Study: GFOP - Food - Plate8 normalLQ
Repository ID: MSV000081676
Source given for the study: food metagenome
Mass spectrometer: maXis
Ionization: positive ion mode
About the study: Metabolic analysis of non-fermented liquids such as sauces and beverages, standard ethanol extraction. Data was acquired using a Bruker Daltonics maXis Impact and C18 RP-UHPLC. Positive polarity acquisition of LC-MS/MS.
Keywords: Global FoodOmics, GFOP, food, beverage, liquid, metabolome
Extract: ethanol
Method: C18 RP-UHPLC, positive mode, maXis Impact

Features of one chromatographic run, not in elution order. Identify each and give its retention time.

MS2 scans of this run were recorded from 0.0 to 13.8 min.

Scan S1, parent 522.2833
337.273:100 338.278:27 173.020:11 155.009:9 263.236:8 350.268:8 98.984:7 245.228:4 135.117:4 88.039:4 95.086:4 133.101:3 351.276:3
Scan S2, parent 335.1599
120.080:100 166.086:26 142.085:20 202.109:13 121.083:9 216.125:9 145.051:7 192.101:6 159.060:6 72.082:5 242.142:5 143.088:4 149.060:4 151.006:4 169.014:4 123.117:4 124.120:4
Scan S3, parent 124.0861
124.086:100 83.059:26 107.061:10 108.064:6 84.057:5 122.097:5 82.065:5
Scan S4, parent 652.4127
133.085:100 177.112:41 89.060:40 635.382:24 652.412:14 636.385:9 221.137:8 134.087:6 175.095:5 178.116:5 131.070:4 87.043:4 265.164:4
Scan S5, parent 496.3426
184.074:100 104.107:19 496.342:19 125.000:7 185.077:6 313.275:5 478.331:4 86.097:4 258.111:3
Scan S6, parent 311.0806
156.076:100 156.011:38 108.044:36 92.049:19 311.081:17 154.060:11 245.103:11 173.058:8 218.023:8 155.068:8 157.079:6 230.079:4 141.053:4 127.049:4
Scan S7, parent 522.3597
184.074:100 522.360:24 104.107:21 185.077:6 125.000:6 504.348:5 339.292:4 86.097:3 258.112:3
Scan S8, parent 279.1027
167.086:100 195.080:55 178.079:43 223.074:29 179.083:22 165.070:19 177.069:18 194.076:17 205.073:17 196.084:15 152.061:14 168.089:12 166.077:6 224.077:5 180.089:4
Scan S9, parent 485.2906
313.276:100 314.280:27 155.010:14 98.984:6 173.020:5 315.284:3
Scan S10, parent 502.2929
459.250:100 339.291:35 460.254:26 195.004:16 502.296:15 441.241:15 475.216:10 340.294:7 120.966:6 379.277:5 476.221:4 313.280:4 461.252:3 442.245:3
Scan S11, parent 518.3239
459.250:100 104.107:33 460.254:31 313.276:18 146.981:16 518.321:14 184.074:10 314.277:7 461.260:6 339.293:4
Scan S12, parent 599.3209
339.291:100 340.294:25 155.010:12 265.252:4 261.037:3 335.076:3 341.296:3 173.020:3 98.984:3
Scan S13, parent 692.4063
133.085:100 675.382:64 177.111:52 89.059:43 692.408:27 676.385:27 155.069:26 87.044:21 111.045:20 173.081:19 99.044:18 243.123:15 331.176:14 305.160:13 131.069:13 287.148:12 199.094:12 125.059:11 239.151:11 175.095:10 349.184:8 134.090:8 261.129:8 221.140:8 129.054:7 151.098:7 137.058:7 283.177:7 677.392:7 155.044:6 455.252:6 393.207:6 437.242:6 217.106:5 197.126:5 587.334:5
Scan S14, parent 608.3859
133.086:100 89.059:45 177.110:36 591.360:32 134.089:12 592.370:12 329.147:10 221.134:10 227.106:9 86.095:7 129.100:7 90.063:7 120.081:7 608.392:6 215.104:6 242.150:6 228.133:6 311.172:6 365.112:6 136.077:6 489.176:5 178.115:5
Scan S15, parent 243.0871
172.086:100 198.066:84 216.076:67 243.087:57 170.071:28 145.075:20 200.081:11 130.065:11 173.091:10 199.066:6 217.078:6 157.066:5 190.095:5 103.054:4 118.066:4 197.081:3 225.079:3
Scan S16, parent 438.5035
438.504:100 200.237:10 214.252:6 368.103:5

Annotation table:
S1 (522.2833): Ion formula C24H45NO9P+; adduct and structure open. tR 400 s.
Peak assignments: 350.268 = C21H36NO3+; 337.273 = C21H37O3+; 263.236 = C18H31O+; 173.020 = C3H10O6P+; 155.009 = C3H8O5P+; 135.117 = C10H15+; 98.984 = H4O4P+
S2 (335.1599): Ion C17H23N2O5+, likely [M+H]+ of C17H22N2O5; structure open. tR 281 s.
Possible structures for C17H22N2O5 [M+H]+ (probability): CC(=O)C(=O)NC(C(=O)NC(Cc1ccccc1)C(=O)O)C(C)C (in silico) (20%); none of these (80%)
Peak assignments: 202.109 = C12H14N2O+•; 192.101 = C11H14NO2+; 169.014 = C7H5O5+; 166.086 = C9H12NO2+; 149.060 = C9H9O2+; 142.085 = C7H12NO2+; 123.117 = C9H15+; 120.080 = C8H10N+; 72.082 = C4H10N+
S3 (124.0861): Ion formula C6H10N3+; adduct and structure open. tR 788 s.
Peak assignments: 124.086 = precursor; 107.061 = C6H7N2+ (NH3 lost); 83.059 = C4H7N2+ (C2H3N lost); 82.065 = C5H8N+ (CH2N2 lost)
S4 (652.4127): [M+NH4]+ of C28H58O15. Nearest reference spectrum HO-PEG14-OH, C(COCCO)OCCOCCOCCOCCOCCOCCOCCOCCOCCOCCOCCOCCO; the fit is partial, so an isomer is as likely. tR 238 s.
Peak assignments: 652.412 = precursor; 221.137 = C10H21O5+; 177.112 = C8H17O4+; 175.095 = C8H15O4+; 133.085 = C6H13O3+; 131.070 = C6H11O3+; 89.060 = C4H9O2+; 87.043 = C4H7O2+
S5 (496.3426): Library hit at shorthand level: LPC 16:0 | C24H51NO7P | [M]+. Branching and the place of the chain on the backbone are not determined. tR 421 s.
Peak assignments: 496.342 = precursor; 125.000 = C2H6O4P+; 104.107 = C5H14NO+; 86.097 = C5H12N+
S6 (311.0806): Ion formula C12H15N4O4S+; adduct and structure open. tR 262 s.
Peak assignments: 311.081 = precursor; 245.103 = C12H13N4O2+ (H2O2S lost); 218.023 = C6H8N3O4S+ (C6H7N lost); 156.076 = C6H10N3O2+; 156.011 = C6H6NO2S+; 154.060 = C6H8N3O2+; 108.044 = C6H6NO+; 92.049 = C6H6N+
S7 (522.3597): Ion formula C26H53NO7P+; adduct and structure open. tR 431 s.
Peak assignments: 184.074 = C12H10NO+; 125.000 = C2H6O4P+; 104.107 = C5H14NO+
S8 (279.1027): Ion formula C18H15O3+; adduct and structure open. tR 420 s.
Possible structures for C18H14O3 [M+H]+ (probability): 2-ethoxy-3-phenylnaphthalene-1,4-dione, CCOC1=C(c2ccccc2)C(=O)c2ccccc2C1=O (29%); none of these (71%)
Peak assignments: 223.074 = C15H11O2+ (C3H4O lost); 195.080 = C14H11O+ (C4H4O2 lost); 179.083 = C14H11+; 177.069 = C14H9+; 167.086 = C13H11+; 165.070 = C13H9+; 152.061 = C12H8+•
S9 (485.2906): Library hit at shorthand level: LPG 16:0 | C22H45O9P | [M+H]+. The spectrum gives chain length, not branching or attachment site. tR 426 s.
Peak assignments: 173.020 = C3H10O6P+; 155.010 = C3H8O5P+
S10 (502.2929): LPE 18:1, C23H46NO7P, [M+Na]+ (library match). tR 428 s.
Peak assignments: 459.250 = C21H41NaO7P+ (C2H5N lost); 379.277 = C21H40NaO4+
S11 (518.3239): [M+Na]+ of LPC 16:0, C24H50NO7P. tR 422 s.
Peak assignments: 518.321 = precursor; 459.250 = C21H41NaO7P+ (C3H9N lost); 313.276 = C22H35N+•; 146.981 = C2H5NaO4P+; 104.107 = C5H14NO+
S12 (599.3209): Ion C27H52O12P+, likely [M+H]+ of C27H51O12P; structure open. tR 415 s.
Peak assignments: 339.291 = C21H39O3+; 265.252 = C18H33O+; 155.010 = C3H8O5P+
S13 (692.4063): Ion C30H62NO16+, likely [M+NH4]+ of C30H58O16; structure open. tR 236 s.
Possible structures for C30H58O16 [M+NH4]+ (probability): OCCOCCOCCOCCOCCOCCOC1COC2C(OCCOCCOCCOCCOCCOCCO)COC12 (in silico) (8%); O=C(O)CCCCC(=O)OCCOCCOCCOCCOCCOCCOCCOCCOCCOCCOCCOCCO (4%); O=C(CCCCC(=O)OCCOCCOCCOCCOCCOCCO)OCCOCCOCCOCCOCCOCCO (in silico) (3%); none of these (85%)
Peak assignments: 692.408 = precursor; 675.382 = C30H59O16+ (NH3 lost); 349.184 = C16H29O8+; 331.176 = C16H27O7+; 287.148 = C14H23O6+; 243.123 = C12H19O5+; 239.151 = C13H21NO3+•; 217.106 = C10H17O5+; 199.094 = C10H15O4+; 177.111 = C8H17O4+; 175.095 = C8H15O4+; 173.081 = C8H13O4+; 155.069 = C8H11O3+; 133.085 = C6H13O3+; 131.069 = C6H11O3+; 129.054 = C6H9O3+; 125.059 = C7H9O2+; 111.045 = C6H7O2+; 99.044 = C5H7O2+; 89.059 = C4H9O2+; 87.044 = C4H7O2+
S14 (608.3859): [M+NH4]+ of C26H54O14: HO-PEG13-OH, OCCOCCOCCOCCOCCOCCOCCOCCOCCOCCOCCOCCOCCO. Class: Organooxygen compounds. tR 235 s.
Possible structures for C26H54O14 [M+NH4]+ (probability): HO-PEG13-OH, OCCOCCOCCOCCOCCOCCOCCOCCOCCOCCOCCOCCOCCO (93%); none of these (7%)
Peak assignments: 591.360 = C26H55O14+ (NH3 lost); 329.147 = C15H23NO7+•; 227.106 = C15H15O2+; 215.104 = C14H15O2+; 177.110 = C8H17O4+ from *CCOCCOCCOCCO; 133.086 = C6H13O3+ from *CCOCCOCCO; 89.059 = C4H9O2+ from *CCOCCO
S15 (243.0871): Neutral formula C12H10N4O2 ([M+H]+); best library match lumichrome, SMILES Cc1cc2nc3[nH]c(=O)[nH]c(=O)c3nc2cc1C. tR 240 s.
Peak assignments: 243.087 = precursor; 216.076 = C11H10N3O2+ (HCN lost); 200.081 = C11H10N3O+ (HNCO lost); 198.066 = C11H8N3O+ (CH3NO lost); 197.081 = C11H9N4+ (CH2O2 lost); 172.086 = C10H10N3+ (C2HNO2 lost); 170.071 = C10H8N3+ (C2H3NO2 lost); 145.075 = C9H9N2+ (C3H2N2O2 lost); 130.065 = C9H8N+; 118.066 = C8H8N+; 103.054 = C8H7+
S16 (438.5035): Ion formula C30H64N+; adduct and structure open. tR 779 s.
Peak assignments: 438.504 = precursor; 214.252 = C14H32N+; 200.237 = C13H30N+
